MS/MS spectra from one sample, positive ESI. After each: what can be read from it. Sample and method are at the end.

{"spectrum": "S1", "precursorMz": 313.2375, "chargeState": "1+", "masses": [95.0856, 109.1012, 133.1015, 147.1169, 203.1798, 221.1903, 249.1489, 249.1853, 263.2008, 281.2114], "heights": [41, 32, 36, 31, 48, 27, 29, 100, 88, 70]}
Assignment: The ion is C18H33O4+. Confidence 1.00. Observed at 1311 s.
Peak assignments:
  95.0856 C7H11+
  109.1012 C8H13+
  133.1015 C10H13+
  147.1169 C11H15+
  203.1798 C15H23+
  221.1903 C15H25O+
  249.1853 C16H25O2+
  263.2008 C17H27O2+
  281.2114 C17H29O3+

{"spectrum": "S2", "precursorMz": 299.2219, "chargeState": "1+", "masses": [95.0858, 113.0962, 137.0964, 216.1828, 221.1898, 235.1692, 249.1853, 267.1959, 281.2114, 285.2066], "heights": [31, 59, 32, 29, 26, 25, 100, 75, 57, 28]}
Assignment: The ion is C17H31O4+. Confidence 1.00. Observed at 1314 s.
Peak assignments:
  95.0858 C7H11+
  113.0962 C7H13O+
  137.0964 C9H13O+
  221.1898 C15H25O+
  235.1692 C15H23O2+
  249.1853 C16H25O2+
  267.1959 C16H27O3+
  281.2114 C17H29O3+
  285.2066 C16H29O4+

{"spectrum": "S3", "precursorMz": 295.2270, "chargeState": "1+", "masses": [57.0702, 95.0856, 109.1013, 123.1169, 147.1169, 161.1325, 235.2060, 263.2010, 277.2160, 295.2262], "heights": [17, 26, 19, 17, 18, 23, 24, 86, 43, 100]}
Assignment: The ion is C18H31O3+. Confidence 1.00. Observed at 1345 s.
Peak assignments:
  57.0702 C4H9+
  95.0856 C7H11+
  109.1013 C8H13+
  123.1169 C9H15+
  147.1169 C11H15+
  161.1325 C12H17+
  235.2060 C16H27O+
  263.2010 C17H27O2+
  277.2160 C18H29O2+
  295.2262 precursor

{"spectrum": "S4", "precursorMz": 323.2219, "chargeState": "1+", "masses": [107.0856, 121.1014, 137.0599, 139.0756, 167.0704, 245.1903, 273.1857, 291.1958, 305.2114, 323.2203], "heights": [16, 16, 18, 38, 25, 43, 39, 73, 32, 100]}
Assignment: The ion is C19H31O4+. Confidence 0.99. Observed at 1312 s.
Peak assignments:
  107.0856 C8H11+
  121.1014 C9H13+
  137.0599 C8H9O2+
  139.0756 C8H11O2+
  167.0704 C9H11O3+
  245.1903 C17H25O+
  273.1857 C18H25O2+
  291.1958 C18H27O3+
  305.2114 C19H29O3+
  323.2203 precursor

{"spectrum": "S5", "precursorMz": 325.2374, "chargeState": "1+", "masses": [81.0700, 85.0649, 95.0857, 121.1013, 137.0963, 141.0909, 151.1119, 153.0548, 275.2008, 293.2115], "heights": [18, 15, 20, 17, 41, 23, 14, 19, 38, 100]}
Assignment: Likely formula C19H32O4 ([M+H]+, ion C19H33O4+). Confidence 0.92. Observed at 1308 s.
Peak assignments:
  81.0700 C6H9+
  85.0649 C5H9O+
  95.0857 C7H11+
  121.1013 C9H13+
  137.0963 C9H13O+
  141.0909 C8H13O2+
  151.1119 C10H15O+
  153.0548 C8H9O3+
  275.2008 C18H27O2+
  293.2115 C18H29O3+

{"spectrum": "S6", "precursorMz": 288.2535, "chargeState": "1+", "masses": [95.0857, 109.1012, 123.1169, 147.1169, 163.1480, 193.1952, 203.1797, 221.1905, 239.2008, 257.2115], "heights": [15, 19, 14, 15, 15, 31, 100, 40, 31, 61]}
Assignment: The ion is C16H34NO3+. Confidence 1.00. Observed at 1344 s.
Peak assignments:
  95.0857 C7H11+
  109.1012 C8H13+
  123.1169 C9H15+
  147.1169 C11H15+
  193.1952 C14H25+
  203.1797 C15H23+
  221.1905 C15H25O+
  239.2008 C15H27O2+
  257.2115 C15H29O3+

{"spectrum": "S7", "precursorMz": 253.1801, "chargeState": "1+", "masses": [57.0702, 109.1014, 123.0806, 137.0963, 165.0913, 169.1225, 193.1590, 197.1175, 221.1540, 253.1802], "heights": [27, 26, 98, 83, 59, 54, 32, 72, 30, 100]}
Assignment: The ion is C15H25O3+. Confidence 1.00. Observed at 1310 s.
Peak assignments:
  57.0702 C4H9+
  109.1014 C8H13+
  123.0806 C8H11O+
  137.0963 C9H13O+
  165.0913 C10H13O2+
  169.1225 C10H17O2+
  193.1590 C13H21O+
  197.1175 C11H17O3+
  221.1540 C14H21O2+
  253.1802 precursor

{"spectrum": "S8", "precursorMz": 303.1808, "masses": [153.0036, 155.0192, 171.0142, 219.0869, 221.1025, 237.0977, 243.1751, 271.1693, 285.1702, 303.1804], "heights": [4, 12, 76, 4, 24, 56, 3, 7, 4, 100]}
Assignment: Unknown. Observed at 1326 s.

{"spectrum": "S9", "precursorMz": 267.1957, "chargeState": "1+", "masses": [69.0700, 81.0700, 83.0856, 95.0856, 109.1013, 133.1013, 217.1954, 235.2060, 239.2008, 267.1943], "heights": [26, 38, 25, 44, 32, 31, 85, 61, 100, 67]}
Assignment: The ion is C16H27O3+. Another ion of the same compound would help confirm this. Confidence 0.97. Observed at 1342 s.
Peak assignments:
  69.0700 C5H9+
  81.0700 C6H9+
  83.0856 C6H11+
  95.0856 C7H11+
  109.1013 C8H13+
  133.1013 C10H13+
  239.2008 C15H27O2+
  267.1943 precursor

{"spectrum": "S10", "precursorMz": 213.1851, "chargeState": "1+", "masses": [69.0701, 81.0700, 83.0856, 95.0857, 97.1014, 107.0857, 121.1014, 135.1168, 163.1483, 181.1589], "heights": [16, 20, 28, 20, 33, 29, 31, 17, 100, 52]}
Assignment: Level 3: related to the [M+H-H2O]+ ion of 12-Hydroxy lauric acid, O=C(O)CCCCCCCCCCCO, with +CH2 (+14.0157 Da). 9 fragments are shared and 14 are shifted. That gives C13H25O2+. Most simply one more CH2 (methylated form or homolog), position undetermined. The link is tentative. Observed at 1347 s.
Peak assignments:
  69.0701 C5H9+
  81.0700 C6H9+
  83.0856 C6H11+
  95.0857 C7H11+
  97.1014 C7H13+
  107.0857 C8H11+
  135.1168 C10H15+
  163.1483 C12H19+
  181.1589 C12H21O+

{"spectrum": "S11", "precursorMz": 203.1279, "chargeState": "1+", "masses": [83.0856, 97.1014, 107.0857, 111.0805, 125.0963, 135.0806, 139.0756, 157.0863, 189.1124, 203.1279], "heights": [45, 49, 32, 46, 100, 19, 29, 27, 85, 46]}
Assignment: The ion is C10H19O4+. Confidence 1.00. Observed at 1317 s.
Peak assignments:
  83.0856 C6H11+
  97.1014 C7H13+
  107.0857 C8H11+
  111.0805 C7H11O+
  125.0963 C8H13O+
  135.0806 C9H11O+
  139.0756 C8H11O2+
  157.0863 C8H13O3+
  189.1124 C9H17O4+
  203.1279 precursor

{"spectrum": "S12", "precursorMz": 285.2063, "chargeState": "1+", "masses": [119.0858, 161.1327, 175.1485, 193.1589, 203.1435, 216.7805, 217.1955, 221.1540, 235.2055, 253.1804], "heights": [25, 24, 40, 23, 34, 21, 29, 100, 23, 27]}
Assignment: Likely formula C16H28O4 ([M+H]+, ion C16H29O4+). Confidence 0.91. Observed at 1340 s.
Peak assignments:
  119.0858 C9H11+
  175.1485 C13H19+
  193.1589 C13H21O+
  203.1435 C14H19O+
  221.1540 C14H21O2+
  253.1804 C15H25O3+

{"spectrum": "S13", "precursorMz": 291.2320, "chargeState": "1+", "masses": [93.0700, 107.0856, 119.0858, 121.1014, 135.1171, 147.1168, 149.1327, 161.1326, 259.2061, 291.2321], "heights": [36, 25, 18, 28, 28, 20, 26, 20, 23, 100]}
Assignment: The ion is C19H31O2+. Confidence 1.00. Observed at 1325 s.
Peak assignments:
  93.0700 C7H9+
  107.0856 C8H11+
  119.0858 C9H11+
  121.1014 C9H13+
  135.1171 C10H15+
  147.1168 C11H15+
  149.1327 C11H17+
  161.1326 C12H17+
  259.2061 C18H27O+
  291.2321 precursor

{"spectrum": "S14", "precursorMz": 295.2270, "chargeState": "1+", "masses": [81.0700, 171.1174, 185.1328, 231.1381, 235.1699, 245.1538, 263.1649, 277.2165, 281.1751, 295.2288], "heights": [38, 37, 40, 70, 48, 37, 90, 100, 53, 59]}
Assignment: The ion is C18H31O3+. Confidence 1.00. Observed at 1315 s.
Peak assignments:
  81.0700 C6H9+
  235.1699 C15H23O2+
  277.2165 C18H29O2+
  295.2288 precursor

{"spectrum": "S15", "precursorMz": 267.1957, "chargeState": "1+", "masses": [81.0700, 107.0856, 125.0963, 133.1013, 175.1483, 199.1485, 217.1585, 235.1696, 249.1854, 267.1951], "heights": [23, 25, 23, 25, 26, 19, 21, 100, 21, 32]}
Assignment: The ion is C16H27O3+. Possibly formed in the source. Confidence 1.00. Observed at 1316 s.
Peak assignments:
  81.0700 C6H9+
  107.0856 C8H11+
  125.0963 C8H13O+
  133.1013 C10H13+
  175.1483 C13H19+
  199.1485 C15H19+
  217.1585 C15H21O+
  235.1696 C15H23O2+
  249.1854 C16H25O2+
  267.1951 precursor

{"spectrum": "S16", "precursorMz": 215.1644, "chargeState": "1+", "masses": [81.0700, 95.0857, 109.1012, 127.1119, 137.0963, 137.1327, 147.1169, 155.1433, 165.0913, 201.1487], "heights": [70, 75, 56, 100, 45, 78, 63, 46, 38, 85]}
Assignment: Likely formula C12H22O3 ([M+H]+, ion C12H23O3+). Confidence 0.95. Observed at 1304 s.
Peak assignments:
  81.0700 C6H9+
  95.0857 C7H11+
  109.1012 C8H13+
  127.1119 C8H15O+
  137.0963 C9H13O+
  137.1327 C10H17+
  147.1169 C11H15+
  155.1433 C10H19O+
  201.1487 C11H21O3+

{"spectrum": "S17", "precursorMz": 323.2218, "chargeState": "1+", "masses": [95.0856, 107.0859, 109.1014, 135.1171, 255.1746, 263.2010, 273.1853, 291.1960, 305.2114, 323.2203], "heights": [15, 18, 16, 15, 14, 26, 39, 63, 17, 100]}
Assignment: The ion is C19H31O4+. Confidence 0.97. Observed at 1342 s.
Peak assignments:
  95.0856 C7H11+
  107.0859 C8H11+
  109.1014 C8H13+
  135.1171 C10H15+
  255.1746 C18H23O+
  263.2010 C17H27O2+
  273.1853 C18H25O2+
  291.1960 C18H27O3+
  305.2114 C19H29O3+
  323.2203 precursor

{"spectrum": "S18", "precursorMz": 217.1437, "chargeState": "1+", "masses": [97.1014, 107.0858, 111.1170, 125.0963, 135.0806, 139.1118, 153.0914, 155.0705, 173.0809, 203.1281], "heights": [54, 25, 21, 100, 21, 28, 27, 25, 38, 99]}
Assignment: Likely formula C11H20O4 ([M+H]+, ion C11H21O4+). Confidence 0.96. Observed at 1332 s.
Peak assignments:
  97.1014 C7H13+
  107.0858 C8H11+
  111.1170 C8H15+
  125.0963 C8H13O+
  135.0806 C9H11O+
  139.1118 C9H15O+
  153.0914 C9H13O2+
  155.0705 C8H11O3+
  173.0809 C8H13O4+
  203.1281 C10H19O4+

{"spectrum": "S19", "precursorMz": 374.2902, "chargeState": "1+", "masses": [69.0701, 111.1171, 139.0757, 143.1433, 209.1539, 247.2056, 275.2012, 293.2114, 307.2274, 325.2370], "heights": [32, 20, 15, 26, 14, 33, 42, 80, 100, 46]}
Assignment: Likely formula C20H36O5 ([M+NH4]+, ion C20H40NO5+). Confidence 0.97. Observed at 1328 s.
Peak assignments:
  69.0701 C5H9+
  111.1171 C8H15+
  139.0757 C8H11O2+
  143.1433 C9H19O+
  247.2056 C17H27O+
  275.2012 C18H27O2+
  293.2114 C18H29O3+
  307.2274 C19H31O3+
  325.2370 C19H33O4+

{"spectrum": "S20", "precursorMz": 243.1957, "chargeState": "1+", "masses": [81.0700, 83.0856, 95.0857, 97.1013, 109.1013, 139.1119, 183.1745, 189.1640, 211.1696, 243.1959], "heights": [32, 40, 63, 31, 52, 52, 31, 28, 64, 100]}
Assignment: The ion is C14H27O3+. Confidence 1.00. Observed at 1308 s.
Peak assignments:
  81.0700 C6H9+
  83.0856 C6H11+
  95.0857 C7H11+
  97.1013 C7H13+
  109.1013 C8H13+
  139.1119 C9H15O+
  183.1745 C12H23O+
  189.1640 C14H21+
  211.1696 C13H23O2+
  243.1959 precursor

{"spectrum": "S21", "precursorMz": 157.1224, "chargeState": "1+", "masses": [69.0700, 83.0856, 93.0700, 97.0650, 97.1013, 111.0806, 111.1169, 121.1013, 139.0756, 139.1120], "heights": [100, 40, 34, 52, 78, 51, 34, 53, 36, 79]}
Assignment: Likely formula C9H16O2 ([M+H]+, ion C9H17O2+). Confidence 0.92. Observed at 1348 s.
Structure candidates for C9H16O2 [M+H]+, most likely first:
  Delta-nonalactone, CCCCC1CCCC(=O)O1 (10%)
  Allyl hexanoate, C=CCOC(=O)CCCCC (8%)
  Hept-trans-2-en-1-yl acetate, CCCCC=CCOC(C)=O (6%)
  8-ethyloxocan-2-one, CCC1CCCCCC(=O)O1 (6%)
  -Nonanolactone, CCCCCC1CCC(=O)O1 (5%)
  not listed (65%)
Peak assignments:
  69.0700 C5H9+
  83.0856 C6H11+
  93.0700 C7H9+
  97.0650 C6H9O+
  97.1013 C7H13+
  111.0806 C7H11O+
  111.1169 C8H15+
  121.1013 C9H13+
  139.1120 C9H15O+

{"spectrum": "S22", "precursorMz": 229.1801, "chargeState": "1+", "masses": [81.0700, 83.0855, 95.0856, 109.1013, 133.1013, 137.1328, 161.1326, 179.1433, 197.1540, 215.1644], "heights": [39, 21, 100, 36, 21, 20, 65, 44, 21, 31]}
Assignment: Likely formula C13H24O3 ([M+H]+, ion C13H25O3+). Confidence 0.94. Observed at 1341 s.
Peak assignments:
  81.0700 C6H9+
  83.0855 C6H11+
  95.0856 C7H11+
  109.1013 C8H13+
  133.1013 C10H13+
  137.1328 C10H17+
  161.1326 C12H17+
  179.1433 C12H19O+
  197.1540 C12H21O2+
  215.1644 C12H23O3+

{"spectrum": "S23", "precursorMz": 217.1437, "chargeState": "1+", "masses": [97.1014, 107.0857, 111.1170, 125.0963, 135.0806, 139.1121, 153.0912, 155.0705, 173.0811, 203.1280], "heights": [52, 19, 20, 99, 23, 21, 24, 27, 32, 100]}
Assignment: Likely formula C11H20O4 ([M+H]+, ion C11H21O4+). Confidence 0.96. Observed at 1311 s.
Peak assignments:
  97.1014 C7H13+
  107.0857 C8H11+
  111.1170 C8H15+
  125.0963 C8H13O+
  135.0806 C9H11O+
  139.1121 C9H15O+
  153.0912 C9H13O2+
  155.0705 C8H11O3+
  173.0811 C8H13O4+
  203.1280 C10H19O4+

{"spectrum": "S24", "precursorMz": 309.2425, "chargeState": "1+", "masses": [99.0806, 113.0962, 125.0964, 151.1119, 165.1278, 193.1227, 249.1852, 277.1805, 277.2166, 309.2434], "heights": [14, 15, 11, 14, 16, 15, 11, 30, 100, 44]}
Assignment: The ion is C19H33O3+. Confidence 1.00. Observed at 1338 s.
Peak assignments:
  99.0806 C6H11O+
  113.0962 C7H13O+
  125.0964 C8H13O+
  151.1119 C10H15O+
  165.1278 C11H17O+
  193.1227 C12H17O2+
  249.1852 C16H25O2+
  277.2166 C18H29O2+
  309.2434 precursor

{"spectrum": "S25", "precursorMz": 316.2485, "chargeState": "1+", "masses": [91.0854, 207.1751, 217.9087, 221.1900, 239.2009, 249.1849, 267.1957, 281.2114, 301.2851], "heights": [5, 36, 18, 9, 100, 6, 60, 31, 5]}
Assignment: The ion is C17H34NO4+. Confidence 1.00. Observed at 1342 s.
Peak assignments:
  207.1751 C14H23O+
  221.1900 C15H25O+
  239.2009 C15H27O2+
  249.1849 C16H25O2+
  267.1957 C16H27O3+
  281.2114 C17H29O3+

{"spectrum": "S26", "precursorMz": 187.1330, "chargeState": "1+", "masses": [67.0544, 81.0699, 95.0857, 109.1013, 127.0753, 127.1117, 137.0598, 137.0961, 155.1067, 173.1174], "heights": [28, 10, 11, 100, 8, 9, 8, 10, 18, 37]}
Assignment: The ion is C10H19O3+. Confidence 1.00. Observed at 1307 s.
Peak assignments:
  67.0544 C5H7+
  81.0699 C6H9+
  95.0857 C7H11+
  109.1013 C8H13+
  127.0753 C7H11O2+
  127.1117 C8H15O+
  137.0961 C9H13O+
  155.1067 C9H15O2+
  173.1174 C9H17O3+

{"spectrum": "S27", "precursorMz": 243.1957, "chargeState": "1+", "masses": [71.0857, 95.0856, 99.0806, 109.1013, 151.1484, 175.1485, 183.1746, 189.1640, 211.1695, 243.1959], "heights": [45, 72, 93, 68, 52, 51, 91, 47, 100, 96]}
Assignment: The ion is C14H27O3+. Confidence 1.00. Observed at 1329 s.
Peak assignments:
  71.0857 C5H11+
  95.0856 C7H11+
  99.0806 C6H11O+
  109.1013 C8H13+
  151.1484 C11H19+
  175.1485 C13H19+
  183.1746 C12H23O+
  189.1640 C14H21+
  211.1695 C13H23O2+
  243.1959 precursor

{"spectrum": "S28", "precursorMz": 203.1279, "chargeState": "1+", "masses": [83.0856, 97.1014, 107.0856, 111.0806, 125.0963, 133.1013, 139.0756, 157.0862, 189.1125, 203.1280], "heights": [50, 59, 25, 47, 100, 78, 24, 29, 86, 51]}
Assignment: Not annotated. Observed at 1338 s.

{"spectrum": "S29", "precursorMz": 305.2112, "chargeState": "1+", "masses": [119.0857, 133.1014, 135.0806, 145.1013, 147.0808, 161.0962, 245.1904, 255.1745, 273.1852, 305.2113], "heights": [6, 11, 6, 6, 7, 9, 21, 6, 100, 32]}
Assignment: The ion is C19H29O3+. Confidence 1.00. Observed at 1330 s.
Peak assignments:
  119.0857 C9H11+
  133.1014 C10H13+
  135.0806 C9H11O+
  145.1013 C11H13+
  147.0808 C10H11O+
  161.0962 C11H13O+
  245.1904 C17H25O+
  255.1745 C18H23O+
  273.1852 C18H25O2+
  305.2113 precursor

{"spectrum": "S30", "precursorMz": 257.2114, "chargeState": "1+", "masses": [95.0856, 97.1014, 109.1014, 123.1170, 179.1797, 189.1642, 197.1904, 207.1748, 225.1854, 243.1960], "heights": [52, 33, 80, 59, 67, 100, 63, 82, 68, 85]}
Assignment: The ion is C15H29O3+. Confidence 1.00. Observed at 1339 s.
Peak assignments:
  95.0856 C7H11+
  97.1014 C7H13+
  109.1014 C8H13+
  123.1170 C9H15+
  179.1797 C13H23+
  189.1642 C14H21+
  197.1904 C13H25O+
  207.1748 C14H23O+
  225.1854 C14H25O2+
  243.1960 C14H27O3+

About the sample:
Source given for the study: environmental samples
This injection: method: laboratory 24; extract: PPL solid-phase extraction; material: algae extract 45% in marine DOM
Dataset: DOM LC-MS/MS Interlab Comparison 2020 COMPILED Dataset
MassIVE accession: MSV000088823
